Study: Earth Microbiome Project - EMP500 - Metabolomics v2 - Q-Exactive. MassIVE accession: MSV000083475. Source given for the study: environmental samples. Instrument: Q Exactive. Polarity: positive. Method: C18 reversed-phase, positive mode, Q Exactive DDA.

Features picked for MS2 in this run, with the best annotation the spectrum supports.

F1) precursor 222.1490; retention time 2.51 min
204.138 <10000> [C13H18NO+ (H2O lost)] 222.149 <9312> [precursor] 176.143 <1301> [C12H18N+ (CH2O2 lost)] 106.065 <421> [C7H8N+] 93.057 <267> 120.081 <207> 186.128 <204> 94.065 <192> 134.097 <101>
Annotation: Ion formula C13H20NO2+; adduct and structure open. Confidence 1.00.

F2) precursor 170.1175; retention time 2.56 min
97.101 <10000> [C7H13+ (C2H3NO2 lost)] 107.086 <9248> [C8H11+ (CH5NO2 lost)] 125.096 <8638> [C8H13O+ (CH3NO lost)] 170.118 <7070> [precursor] 83.086 <6831> [C6H11+ (C3H5NO2 lost)] 124.112 <5205> [C8H14N+ (CH2O2 lost)] 135.080 <4434> [C9H11O+ (H2O + NH3 lost)] 79.054 <4373> [C6H7+ (C3H9NO2 lost)] 55.055 <3542> [C4H7+] 142.123 <3381> [C8H16NO+ (CO lost)]
Annotation: Ion formula C9H16NO2+; adduct and structure open. Confidence 1.00.
Structure candidates for C9H17NO3 [M+H-H2O]+, most likely first: 9-amino-9-oxononanoic acid, NC(=O)CCCCCCCC(=O)O, p=0.10; other, p=0.90

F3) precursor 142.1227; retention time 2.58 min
97.101 <10000> [C7H13+ (CH3NO lost)] 142.123 <8140> [precursor] 83.086 <7886> [C6H11+ (C2H5NO lost)] 125.096 <5435> [C8H13O+ (NH3 lost)] 55.055 <4678> [C4H7+ (C4H9NO lost)] 86.060 <1909> [C4H8NO+ (C4H8 lost)] 100.112 <1780> [C6H14N+ (C2H2O lost)] 57.070 <1688> [C4H9+ (C4H7NO lost)] 107.086 <1289> [C8H11+ (H2O + NH3 lost)] 113.964 <1172>
Annotation: Ion formula C8H16NO+; adduct and structure open. Confidence 1.00.

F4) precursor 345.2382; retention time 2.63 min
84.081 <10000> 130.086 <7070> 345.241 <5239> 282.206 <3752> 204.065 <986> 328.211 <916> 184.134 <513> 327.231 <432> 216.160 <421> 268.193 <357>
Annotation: No confident match or formula.

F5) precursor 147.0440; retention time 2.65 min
119.049 <10000> [C8H7O+ (CO lost)] 147.044 <8208> [precursor] 91.054 <3909> [C7H7+ (C2O2 lost)] 124.015 <502> 119.086 <355> 84.081 <319> 105.070 <225> 65.039 <181> 129.053 <147> 130.086 <114>
Annotation: Ion formula C9H7O2+; adduct and structure open. Confidence 1.00.

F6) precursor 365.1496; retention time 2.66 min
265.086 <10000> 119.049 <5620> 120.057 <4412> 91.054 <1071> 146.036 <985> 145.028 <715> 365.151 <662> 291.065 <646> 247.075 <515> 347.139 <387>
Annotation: No annotation.

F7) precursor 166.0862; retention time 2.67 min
138.055 <10000> [C7H8NO2+ (C2H4 lost)] 166.086 <5570> [precursor] 109.052 <2152> [C6H7NO+•] 94.065 <530> [C6H8N+ (C3H4O2 lost)] 120.081 <326> 148.047 <212>
Annotation: Likely formula C9H11NO2 ([M+H]+, ion C9H12NO2+). Confidence 0.93.
Structure candidates for C9H11NO2 [M+H]+, most likely first: benzocaine, CCOC(=O)c1ccc(N)cc1, p=0.13; Ethyl 3-aminobenzoate, CCOC(=O)c1cccc(N)c1, p=0.05; other, p=0.82

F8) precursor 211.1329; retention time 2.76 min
69.070 <10000> [C5H9+] 123.044 <5981> [C7H7O2+ (C5H12O lost)] 113.060 <5767> [C6H9O2+ (C6H10O lost)] 95.049 <5542> [C6H7O+] 97.065 <5503> [C6H9O+] 71.049 <4814> [C4H7O+] 193.137 <3865> 147.117 <3335> [C11H15+ (CH2O2 + H2O lost)] 211.132 <3105> [precursor] 193.122 <3059> [C12H17O2+ (H2O lost)]
Annotation: Precursor ion composition C12H19O3+; no structure assigned.

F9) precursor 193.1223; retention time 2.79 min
133.101 <10000> 193.122 <4484> [precursor] 175.112 <4024> [C12H15O+ (H2O lost)] 147.117 <3709> [C11H15+ (CH2O2 lost)] 105.070 <3355> [C8H9+ (C4H8O2 lost)] 119.085 <3211> [C9H11+ (C3H6O2 lost)] 95.049 <2701> [C6H7O+ (C6H10O lost)] 133.029 <2634> 133.064 <2218> [C9H9O+ (C3H8O lost)] 91.054 <2150> [C7H7+]
Annotation: Ion formula C12H17O2+; adduct and structure open. Confidence 1.00. Possibly an in-source product of F8.

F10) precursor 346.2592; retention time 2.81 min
328.248 <10000> [C18H34NO4+ (H2O lost)] 270.206 <9951> [C15H28NO3+ (C3H8O2 lost)] 60.081 <4639> [C3H10N+] 158.118 <4561> [C8H16NO2+] 153.127 <4468> [C10H17O+] 252.196 <3872> [C15H26NO2+ (C3H10O3 lost)] 310.238 <3169> [C18H32NO3+ (2 H2O lost)] 86.096 <2761> [C5H12N+] 346.259 <2231> [precursor] 225.149 <1917>
Annotation: Likely formula C18H35NO5 ([M+H]+, ion C18H36NO5+). Confidence 0.88.
Structure candidates for C18H35NO5 [M+H]+, most likely first: CC1CCCC(C)(O)CCCN(C)C(C)C(O)C(C)(O)COC1=O, p=0.05; CC1CNC(C)C(O)C(C)(O)COC(=O)C(C)CCCC(C)(O)C1, p=0.03; CCC1OC(=O)C(C)CCCC(C)(O)CCCNC(C)C(O)C1O, p=0.03; other, p=0.89

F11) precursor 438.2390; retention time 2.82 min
147.044 <10000> [C9H7O2+] 204.102 <9438> [C12H14NO2+] 292.202 <8574> [C16H26N3O2+] 72.081 <3730> [C4H10N+] 275.175 <3677> [C16H23N2O2+] 438.240 <3247> [precursor] 221.129 <1558> [C12H17N2O2+] 203.118 <616> [C12H15N2O+] 129.139 <605> [C7H17N2+] 274.190 <458> [C16H24N3O+]
Annotation: Tentative: Dicoumaroyl Spermidine (C25H31N3O4, [M+H]+), O=C(C=Cc1ccc(O)cc1)NCCCCNCCCNC(=O)C=Cc1ccc(O)cc1, or a close isomer.

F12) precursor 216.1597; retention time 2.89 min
184.133 <10000> [C10H18NO2+ (CH4O lost)] 166.123 <5645> [C10H16NO+ (CH6O2 lost)] 216.159 <3376> [precursor] 198.149 <1599> [C11H20NO2+ (H2O lost)] 81.070 <1272> [C6H9+] 138.128 <1053> [C9H16N+ (C2H6O3 lost)] 93.070 <836> [C7H9+] 170.154 <809> [C10H20NO+ (CH2O2 lost)] 121.101 <785> 148.112 <738> [C10H14N+ (CH8O3 lost)]
Annotation: Likely formula C11H21NO3 ([M+H]+, ion C11H22NO3+). Confidence 0.91.

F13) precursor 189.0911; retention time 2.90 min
189.091 <10000> [precursor] 161.096 <7373> [C11H13O+ (CO lost)] 105.070 <5386> [C8H9+ (C4H4O2 lost)] 91.054 <3931> [C7H7+ (C5H6O2 lost)] 119.086 <3311> [C9H11+ (C3H2O2 lost)] 83.013 <3081> [C4H3O2+] 133.065 <3066> [C9H9O+ (C3H4O lost)] 128.062 <1649> [C10H8+•] 133.101 <1268> 143.085 <1268> [C11H11+ (CH2O2 lost)]
Annotation: Ion formula C12H13O2+; adduct and structure open. Confidence 1.00.

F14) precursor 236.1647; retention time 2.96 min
236.164 <10000> [precursor] 218.153 <5298> [C14H20NO+ (H2O lost)] 190.159 <3586> [C13H20N+ (CH2O2 lost)] 218.128 <1870> 148.050 <887> 136.050 <244> 149.058 <154> 133.088 <95> 132.080 <68> 106.065 <63>
Annotation: Likely formula C14H21NO2 ([M+H]+, ion C14H22NO2+). Class: Pyridines and derivatives. Confidence 0.96.

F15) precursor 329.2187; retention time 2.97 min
329.218 <10000> [precursor] 155.107 <3989> [C9H15O2+] 175.119 <3523> [C6H15N4O2+] 158.092 <2177> [C6H12N3O2+] 70.065 <1807> [C4H8N+] 227.115 <1392> 95.086 <1074> 137.096 <1035> [C9H13O+] 112.087 <1012> [C5H10N3+] 116.071 <901> [C5H10NO2+]
Annotation: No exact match. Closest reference: a known compound, CCCC=CC(=O)NC(CCCNC(=N)N)C(=O)O ([M+H]+ 271.1765), shifted by +58.0419 (+C3H6O). So [M+H]+ of C15H28N4O4. The formula is firmer than the structure.

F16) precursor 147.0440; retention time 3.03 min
119.049 <10000> [C8H7O+ (CO lost)] 147.044 <8325> [precursor] 91.054 <3643> [C7H7+ (C2O2 lost)] 65.039 <191> 84.081 <157>
Annotation: Ion formula C9H7O2+; adduct and structure open. Possibly formed in the source. Confidence 0.99.

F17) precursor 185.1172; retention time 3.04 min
139.112 <10000> [C9H15O+ (CH2O2 lost)] 71.049 <7095> [C4H7O+] 121.101 <6724> 93.070 <5054> [C7H9+ (C3H8O3 lost)] 149.096 <4414> [C10H13O+ (2 H2O lost)] 185.117 <3706> [precursor] 81.070 <3203> [C6H9+] 107.086 <3196> [C8H11+ (C2H6O3 lost)] 125.096 <3032> [C8H13O+ (C2H4O2 lost)] 79.054 <2803> [C6H7+]
Annotation: Ion formula C10H17O3+; adduct and structure open. Confidence 1.00.

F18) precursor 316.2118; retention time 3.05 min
86.097 <10000> [C5H12N+] 270.206 <4268> [C15H28NO3+ (CH2O2 lost)] 316.212 <4023> [precursor] 146.118 <3440> [C7H16NO2+] 113.060 <1224> [C6H9O2+] 252.196 <1099> [C15H26NO2+ (CH2O2 + H2O lost)] 55.018 <907> [C3H3O+] 184.133 <558> [C10H18NO2+] 162.055 <335> 99.080 <264>
Annotation: Likely formula C16H29NO5 ([M+H]+, ion C16H30NO5+). Confidence 0.91.
Structure candidates for C16H29NO5 [M+H]+, most likely first: CC(C)CC(NC(=O)CCCCCCCCC(=O)O)C(=O)O (in silico), p=0.09; CCC(C)C(NC(=O)CCCCCCCCC(=O)O)C(=O)O (in silico), p=0.05; CCCCCCCC(=O)N(C(=O)CO)C(C(=O)O)C(C)CC (in silico), p=0.03; other, p=0.83

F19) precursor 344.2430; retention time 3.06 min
344.244 <10000> [precursor] 172.133 <9746> [C9H18NO2+] 158.118 <8447> [C8H16NO2+] 244.154 <6592> [C12H22NO4+] 326.233 <3818> [C18H32NO4+ (H2O lost)] 60.045 <3733> [C2H6NO+] 100.112 <3276> [C6H14N+] 86.097 <2610> [C5H12N+] 308.222 <2229> [C18H30NO3+ (2 H2O lost)] 258.169 <2079> [C13H24NO4+ (C5H10O lost)]
Annotation: Ion formula C18H34NO5+; adduct and structure open. Confidence 0.99.

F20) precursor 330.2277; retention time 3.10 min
330.228 <10000> [precursor] 271.154 <6196> [C14H23O5+ (C3H9N lost)] 227.128 <2034> [C12H19O4+] 181.122 <1868> [C11H17O2+] 191.107 <1559> 163.112 <1427> [C11H15O+] 253.144 <1376> [C14H21O4+ (C3H11NO lost)] 153.127 <1115> [C10H17O+] 111.044 <1061> [C6H7O2+] 85.029 <812> [C4H5O2+]
Annotation: Likely formula C17H32NO5 ([M]+, ion C17H32NO5+). Confidence 0.88.

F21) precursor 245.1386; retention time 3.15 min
125.096 <10000> [C8H13O+] 97.101 <8384> [C7H13+] 189.112 <7329> [C9H17O4+ (C3H4O lost)] 245.138 <5469> [precursor] 83.086 <2479> [C6H11+] 55.055 <2335> [C4H7+] 107.086 <2087> [C8H11+] 57.034 <1738> [C3H5O+] 171.102 <1597> [C9H15O3+ (C3H6O2 lost)] 199.189 <1433>
Annotation: Level 3: related to the [M+H]+ ion of Diethyl 2-methyl-3-oxosuccinate, CCOC(=O)C(=O)C(C)C(=O)OCC, with +C3H6 (+42.0470 Da). Formula C12H20O5, [M+H]+. The formula is firmer than the structure.

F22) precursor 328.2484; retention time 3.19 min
270.206 <10000> [C15H28NO3+ (C3H6O lost)] 328.249 <6196> [precursor] 252.196 <5156> [C15H26NO2+ (C3H8O2 lost)] 86.097 <4663> [C5H12N+] 269.138 <4231> 310.238 <2961> [C18H32NO3+ (H2O lost)] 225.149 <2595> [C13H21O3+] 99.044 <1974> [C5H7O2+] 182.154 <1517> [C11H20NO+] 158.118 <1427> [C8H16NO2+]
Annotation: Ion formula C18H34NO4+; adduct and structure open. Confidence 0.99.

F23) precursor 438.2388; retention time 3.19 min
204.102 <10000> [C12H14NO2+] 147.044 <9800> [C9H7O2+] 292.202 <5962> [C16H26N3O2+] 438.239 <4180> [precursor] 72.081 <2698> [C4H10N+] 275.175 <1740> [C16H23N2O2+] 221.129 <979> [C12H17N2O2+] 274.191 <812> [C16H24N3O+] 203.118 <778> [C12H15N2O+] 218.118 <764>
Annotation: Formula C25H31N3O4, ion [M+H]+. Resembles Dicoumaroyl Spermidine (O=C(C=Cc1ccc(O)cc1)NCCCCNCCCNC(=O)C=Cc1ccc(O)cc1) but not peak for peak; possibly an isomer. Class: Benzene and substituted derivatives.

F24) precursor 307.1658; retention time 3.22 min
70.065 <10000> [C4H8N+] 105.034 <8203> [C7H5O+] 140.107 <4187> [C8H14NO+] 174.091 <3848> [C11H12NO+] 219.113 <2529> [C12H15N2O2+ (C4H8O2 lost)] 289.227 <2529> 272.201 <1593> 201.102 <1418> [C12H13N2O+] 169.036 <1388> 237.124 <1306> [C12H17N2O3+ (C4H6O lost)]
Annotation: Likely formula C16H22N2O4 ([M+H]+, ion C16H23N2O4+). Confidence 0.98.

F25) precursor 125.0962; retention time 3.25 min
125.096 <10000> [precursor] 55.055 <8252> [C4H7+ (C4H6O lost)] 81.070 <4487> [C6H9+ (C2H4O lost)] 97.101 <4231> [C7H13+ (CO lost)] 79.054 <2443> [C6H7+ (C2H6O lost)] 69.070 <2253> [C5H9+ (C3H4O lost)] 107.086 <2019> [C8H11+ (H2O lost)] 67.055 <1655> [C5H7+ (C3H6O lost)] 55.018 <1492> [C3H3O+ (C5H10 lost)] 83.049 <1198> [C5H7O+ (C3H6 lost)]
Annotation: Ion formula C8H13O+; adduct and structure open. Confidence 1.00.

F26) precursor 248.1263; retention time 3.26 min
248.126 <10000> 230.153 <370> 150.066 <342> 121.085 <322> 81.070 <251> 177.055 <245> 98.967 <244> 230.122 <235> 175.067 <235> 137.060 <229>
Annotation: No annotation.

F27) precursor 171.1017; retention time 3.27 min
55.055 <10000> [C4H7+] 97.101 <8242> [C7H13+ (C2H2O3 lost)] 83.086 <6074> [C6H11+ (C3H4O3 lost)] 125.096 <2388> [C8H13O+ (CH2O2 lost)] 107.086 <1914> [C8H11+ (CH2O2 + H2O lost)] 81.070 <1891> [C6H9+ (C3H6O3 lost)] 79.054 <1658> [C6H7+ (C3H8O3 lost)] 67.055 <1538> [C5H7+] 69.070 <1361> [C5H9+] 55.018 <878> [C3H3O+]
Annotation: Ion formula C9H15O3+; adduct and structure open. Class: Lactones. Confidence 1.00.

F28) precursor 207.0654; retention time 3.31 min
175.039 <10000> [C10H7O3+ (CH4O lost)] 119.049 <8218> [C8H7O+ (C3H4O3 lost)] 147.044 <8115> [C9H7O2+ (C2H4O2 lost)] 91.054 <4507> [C7H7+] 207.065 <3726> [precursor] 109.028 <1335> [C6H5O2+ (C5H6O2 lost)] 161.096 <1176> 189.091 <946> 179.107 <851> 95.049 <779> [C6H7O+]
Annotation: Ion formula C11H11O4+; adduct and structure open. Class: Cinnamic acids and derivatives. Confidence 1.00.

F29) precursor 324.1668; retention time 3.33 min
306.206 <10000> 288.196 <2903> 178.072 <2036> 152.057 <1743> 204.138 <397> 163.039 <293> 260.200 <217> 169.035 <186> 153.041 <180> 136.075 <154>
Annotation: No confident match or formula.

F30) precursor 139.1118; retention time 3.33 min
139.112 <10000> [precursor] 93.070 <4990> [C7H9+ (C2H6O lost)] 69.070 <4500> [C5H9+ (C4H6O lost)] 121.101 <4150> 95.085 <4124> [C7H11+ (C2H4O lost)] 81.070 <3623> [C6H9+ (C3H6O lost)] 97.065 <2072> [C6H9O+ (C3H6 lost)] 79.054 <1873> [C6H7+ (C3H8O lost)] 55.055 <1653> [C4H7+ (C5H8O lost)] 67.055 <1500> [C5H7+ (C4H8O lost)]
Annotation: Ion formula C9H15O+; adduct and structure open. Confidence 1.00.

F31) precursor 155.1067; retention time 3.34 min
95.086 <10000> [C7H11+ (C2H4O2 lost)] 67.055 <5654> [C5H7+ (C4H8O2 lost)] 109.101 <4880> [C8H13+ (CH2O2 lost)] 71.086 <4219> [C5H11+ (C4H4O2 lost)] 113.964 <3328> 85.029 <2932> [C4H5O2+ (C5H10 lost)] 95.049 <2693> [C6H7O+ (C3H8O lost)] 55.055 <2499> [C4H7+] 71.049 <2495> [C4H7O+ (C5H8O lost)] 99.080 <2179> [C6H11O+ (C3H4O lost)]
Annotation: Ion formula C9H15O2+; adduct and structure open. Confidence 1.00.

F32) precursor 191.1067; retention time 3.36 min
191.106 <10000> [precursor] 173.096 <8428> [C12H13O+ (H2O lost)] 145.101 <3760> [C11H13+ (CH2O2 lost)] 163.112 <3376> [C11H15O+ (CO lost)] 107.049 <3252> [C7H7O+ (C5H8O lost)] 155.085 <2729> [C12H11+ (2 H2O lost)] 131.085 <2262> [C10H11+ (C2H4O2 lost)] 95.049 <1824> [C6H7O+ (C6H8O lost)] 105.033 <1350> [C7H5O+ (C5H10O lost)] 91.054 <1224> [C7H7+]
Annotation: Ion formula C12H15O2+; adduct and structure open. Confidence 1.00.

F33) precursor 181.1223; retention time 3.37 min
121.101 <10000> 93.070 <3706> [C7H9+ (C4H8O2 lost)] 163.112 <3499> [C11H15O+ (H2O lost)] 135.117 <2854> [C10H15+ (CH2O2 lost)] 81.070 <2469> [C6H9+] 181.121 <2441> [precursor] 79.054 <2183> [C6H7+] 145.101 <1884> [C11H13+ (2 H2O lost)] 107.086 <1628> [C8H11+ (C3H6O2 lost)] 119.085 <1371> [C9H11+ (C2H6O2 lost)]
Annotation: Ion formula C11H17O2+; adduct and structure open. Confidence 1.00.

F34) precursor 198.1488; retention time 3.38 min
198.149 <10000> [precursor] 72.045 <6929> [C3H6NO+] 170.154 <4045> [C10H20NO+ (CO lost)] 180.138 <2881> [C11H18NO+ (H2O lost)] 107.085 <2725> [C8H11+ (C3H9NO2 lost)] 125.096 <1938> [C8H13O+ (C3H7NO lost)] 153.091 <1699> [C9H13O2+ (C2H7N lost)] 135.080 <1548> [C9H11O+ (C2H9NO lost)] 154.123 <935> [C9H16NO+ (C2H4O lost)] 114.091 <752> [C6H12NO+ (C5H8O lost)]
Annotation: Ion formula C11H20NO2+; adduct and structure open. Confidence 1.00.

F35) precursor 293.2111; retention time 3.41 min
293.211 <10000> [precursor] 69.070 <4492> [C5H9+] 275.201 <4377> [C18H27O2+ (H2O lost)] 81.070 <3401> [C6H9+] 137.046 <3223> 95.086 <2520> [C7H11+] 105.070 <2356> [C8H9+] 133.101 <2278> 81.034 <2139> [C5H5O+] 151.112 <2120> [C10H15O+]
Annotation: Ion formula C18H29O3+; adduct and structure open. Class: Fatty Acyls. Confidence 1.00.

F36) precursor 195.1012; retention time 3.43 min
93.070 <10000> [C7H9+] 149.096 <7998> [C10H13O+ (CH2O2 lost)] 131.086 <7139> [C10H11+ (CH2O2 + H2O lost)] 121.101 <6606> 81.070 <5688> [C6H9+] 79.054 <5303> [C6H7+] 135.117 <3914> 195.101 <2837> [precursor] 107.086 <2810> [C8H11+ (C3H4O3 lost)] 107.049 <2708> [C7H7O+ (C4H8O2 lost)]
Annotation: The ion is best explained as C11H15O3+.

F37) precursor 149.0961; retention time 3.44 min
149.096 <10000> [precursor] 93.070 <7432> [C7H9+ (C3H4O lost)] 131.086 <5889> [C10H11+ (H2O lost)] 79.054 <3342> [C6H7+ (C4H6O lost)] 121.101 <2988> 107.085 <2737> [C8H11+ (C2H2O lost)] 91.054 <2477> [C7H7+ (C3H6O lost)] 81.070 <2064> [C6H9+ (C4H4O lost)] 105.070 <1948> [C8H9+ (C2H4O lost)] 107.049 <1873> [C7H7O+ (C3H6 lost)]
Annotation: Ion formula C10H13O+; adduct and structure open. Confidence 1.00.

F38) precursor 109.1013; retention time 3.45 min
67.055 <10000> [C5H7+ (C3H6 lost)] 109.101 <9360> [precursor] 81.070 <2778> [C6H9+ (C2H4 lost)] 55.055 <712> [C4H7+ (C4H6 lost)] 79.054 <458> [C6H7+ (C2H6 lost)] 107.086 <418> 69.070 <382> 81.034 <237> 65.039 <195>
Annotation: Ion formula C8H13+; adduct and structure open. Confidence 1.00.
